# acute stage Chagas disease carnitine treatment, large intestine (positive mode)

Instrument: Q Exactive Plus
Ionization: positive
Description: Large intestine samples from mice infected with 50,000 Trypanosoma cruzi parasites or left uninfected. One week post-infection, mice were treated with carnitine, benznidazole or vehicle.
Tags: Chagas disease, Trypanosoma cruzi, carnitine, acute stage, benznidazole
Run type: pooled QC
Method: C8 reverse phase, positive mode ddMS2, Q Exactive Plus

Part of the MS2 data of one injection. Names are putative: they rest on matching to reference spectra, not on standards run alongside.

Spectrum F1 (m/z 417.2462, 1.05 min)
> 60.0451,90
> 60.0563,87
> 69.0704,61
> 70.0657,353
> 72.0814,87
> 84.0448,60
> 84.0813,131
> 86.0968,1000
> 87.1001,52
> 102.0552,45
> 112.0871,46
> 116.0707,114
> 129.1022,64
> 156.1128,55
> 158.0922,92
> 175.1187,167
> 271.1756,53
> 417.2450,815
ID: C17H33N6O6+; most likely C17H32N6O6 as [M+H]+. No structure assigned. Likely class: Polypeptides.
Peaks: 60.0451 C2H6NO+ | 69.0704 C5H9+ | 70.0657 C4H8N+ | 72.0814 C4H10N+ | 84.0448 C4H6NO+ | 84.0813 C5H10N+ | 86.0968 C5H12N+ | 102.0552 C4H8NO2+ | 112.0871 C5H10N3+ | 116.0707 C5H10NO2+ | 129.1022 C6H13N2O+ | 156.1128 C7H14N3O+ | 158.0922 C6H12N3O2+ | 175.1187 C6H15N4O2+ | 271.1756 C12H23N4O3+ | 417.2450 C17H33N6O6+ (precursor)

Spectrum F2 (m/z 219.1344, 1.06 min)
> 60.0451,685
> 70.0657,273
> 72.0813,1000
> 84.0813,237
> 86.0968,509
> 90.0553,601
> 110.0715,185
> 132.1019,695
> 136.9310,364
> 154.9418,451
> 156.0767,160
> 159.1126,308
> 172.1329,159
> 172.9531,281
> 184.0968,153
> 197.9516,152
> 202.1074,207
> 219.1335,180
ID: C9H19N2O4+; most likely C9H18N2O4 as [M+H]+. No structure assigned. Likely class: Carboxylic acids and derivatives.
Peaks: 60.0451 C2H6NO+ | 70.0657 C4H8N+ | 72.0813 C4H10N+ | 84.0813 C5H10N+ | 86.0968 C5H12N+ | 90.0553 C3H8NO2+ | 132.1019 C6H14NO2+ (loss of C3H5NO2) | 159.1126 C7H15N2O2+ (loss of C2H4O2) | 184.0968 C9H14NO3+ (loss of H2O + NH3) | 202.1074 C9H16NO4+ (loss of NH3) | 219.1335 C9H19N2O4+ (precursor)
Ranked candidates for C9H18N2O4 [M+H]+: Ser-Ile, CCC(C)C(NC(=O)C(N)CO)C(=O)O 0.08 | Serylleucine, CC(C)CC(NC(=O)C(N)CO)C(=O)O 0.05 | none of these 0.87

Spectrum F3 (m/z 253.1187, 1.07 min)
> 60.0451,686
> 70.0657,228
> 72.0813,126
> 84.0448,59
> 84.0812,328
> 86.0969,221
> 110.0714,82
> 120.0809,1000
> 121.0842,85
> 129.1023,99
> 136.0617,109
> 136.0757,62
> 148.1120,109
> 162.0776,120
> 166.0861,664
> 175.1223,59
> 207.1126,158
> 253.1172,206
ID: C12H16N2O4, [M+H]+: Ser-phe or an isomer (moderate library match). NC(CO)C(=O)NC(Cc1ccccc1)C(=O)O. Belongs to Organic acids and derivatives > Carboxylic acids and derivatives.
Peaks: 60.0451 C2H6NO+ | 70.0657 C4H8N+ | 72.0813 C4H10N+ | 84.0448 C4H6NO+ | 84.0812 C5H10N+ | 86.0969 C5H12N+ | 120.0809 C8H10N+ | 129.1023 C6H13N2O+ | 136.0757 C8H10NO+ | 166.0861 C9H12NO2+ (loss of C3H5NO2) | 207.1126 C11H15N2O2+ (loss of CH2O2) | 253.1172 C12H17N2O4+ (precursor)

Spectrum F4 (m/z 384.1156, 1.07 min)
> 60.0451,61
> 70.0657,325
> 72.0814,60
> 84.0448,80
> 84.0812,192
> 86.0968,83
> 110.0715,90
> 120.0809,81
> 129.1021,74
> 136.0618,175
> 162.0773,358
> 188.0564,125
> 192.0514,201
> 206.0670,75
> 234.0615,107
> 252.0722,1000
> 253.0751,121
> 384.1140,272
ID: Tentative: S-N6-succinyladenosine (C14H17N5O8, [M+H]+), O=C(O)CC(Nc1ncnc2c1ncn2C1OC(CO)C(O)C1O)C(=O)O, or a close isomer. Belongs to Purine nucleosides.
Peaks: 136.0618 C5H6N5+ | 384.1140 C14H18N5O8+ (precursor)

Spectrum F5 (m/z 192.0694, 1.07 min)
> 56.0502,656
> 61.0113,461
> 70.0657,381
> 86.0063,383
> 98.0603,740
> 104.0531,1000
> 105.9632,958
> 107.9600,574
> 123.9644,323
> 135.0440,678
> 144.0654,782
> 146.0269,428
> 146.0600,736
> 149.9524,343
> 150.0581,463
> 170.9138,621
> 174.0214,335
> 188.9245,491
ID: C7H13NO3S, seen as [M+H]+; assigned to N-acetyl-dl-methionine, CSCCC(NC(C)=O)C(=O)O. Likely class: Carboxylic acids and derivatives.
Peaks: 56.0502 C3H6N+ | 61.0113 C2H5S+ | 70.0657 C4H8N+ | 86.0063 C3H4NS+ | 98.0603 C5H8NO+ (loss of C2H6O2S) | 104.0531 C4H10NS+ (loss of C3H4O3) | 144.0654 C6H10NO3+ (loss of CH4S) | 146.0269 C5H8NO2S+ (loss of C2H6O) | 150.0581 C5H12NO2S+ (loss of C2H2O)
Ranked candidates for C7H13NO3S [M+H]+: N-acetyl-dl-methionine, CSCCC(NC(C)=O)C(=O)O 0.94 | none of these 0.06

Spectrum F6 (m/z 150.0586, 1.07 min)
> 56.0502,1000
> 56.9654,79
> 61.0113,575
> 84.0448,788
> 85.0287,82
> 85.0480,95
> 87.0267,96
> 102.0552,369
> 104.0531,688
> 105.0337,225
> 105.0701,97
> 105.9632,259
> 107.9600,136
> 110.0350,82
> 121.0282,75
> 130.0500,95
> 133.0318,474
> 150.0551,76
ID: Formula C5H11NO2S, ion [M+H]+. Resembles Methionine (CSCCC(N)C(=O)O) but not peak for peak; possibly an isomer. Compound class: Organic acids and derivatives / Carboxylic acids and derivatives. May be an in-source fragment of F5.
Peaks: 56.0502 C3H6N+ (loss of C2H6O2S) | 61.0113 C2H5S+ (loss of C3H7NO2) | 84.0448 C4H6NO+ (loss of CH6OS) | 85.0287 C4H5O2+ (loss of CH7NS) | 87.0267 C4H7S+ (loss of CH5NO2) | 102.0552 C4H8NO2+ (loss of CH4S) | 104.0531 C4H10NS+ (loss of CH2O2) | 133.0318 C5H9O2S+ (loss of NH3)

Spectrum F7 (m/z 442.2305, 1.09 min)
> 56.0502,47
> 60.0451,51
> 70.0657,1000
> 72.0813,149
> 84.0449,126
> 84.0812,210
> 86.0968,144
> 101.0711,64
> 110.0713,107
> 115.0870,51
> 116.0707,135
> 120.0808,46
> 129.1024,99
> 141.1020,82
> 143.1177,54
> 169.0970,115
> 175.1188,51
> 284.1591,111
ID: C19H32N5O7+; most likely C19H31N5O7 as [M+H]+. No structure assigned. Likely class: Polypeptides.
Peaks: 56.0502 C3H6N+ | 60.0451 C2H6NO+ | 70.0657 C4H8N+ | 72.0813 C4H10N+ | 84.0449 C4H6NO+ | 84.0812 C5H10N+ | 86.0968 C5H12N+ | 101.0711 C4H9N2O+ | 110.0713 C5H8N3+ | 115.0870 C5H11N2O+ | 116.0707 C5H10NO2+ | 120.0808 C8H10N+ | 129.1024 C6H13N2O+ | 141.1020 C7H13N2O+ | 143.1177 C7H15N2O+ | 169.0970 C8H13N2O2+ | 175.1188 C6H15N4O2+

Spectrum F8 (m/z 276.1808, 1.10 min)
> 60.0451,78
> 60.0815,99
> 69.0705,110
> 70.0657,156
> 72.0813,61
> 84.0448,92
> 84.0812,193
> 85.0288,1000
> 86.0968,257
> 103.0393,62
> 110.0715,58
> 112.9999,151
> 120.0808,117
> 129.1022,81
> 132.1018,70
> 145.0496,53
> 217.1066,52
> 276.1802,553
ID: CAR 6:0;O, C13H25NO5, [M+H]+; acylcarnitine by its class-specific fragments. Only the carbons, unsaturation and extra oxygens of the chain are known.
Peaks: 60.0451 C2H6NO+ | 60.0815 C3H10N+ | 69.0705 C5H9+ | 70.0657 C4H8N+ | 72.0813 C4H10N+ | 84.0448 C4H6NO+ | 84.0812 C5H10N+ | 85.0288 C4H5O2+ | 86.0968 C5H12N+ | 103.0393 C4H7O3+ | 120.0808 C8H10N+ | 132.1018 C6H14NO2+ | 145.0496 C6H9O4+ | 217.1066 C10H17O5+ (loss of C3H9N) | 276.1802 C13H26NO5+ (precursor)
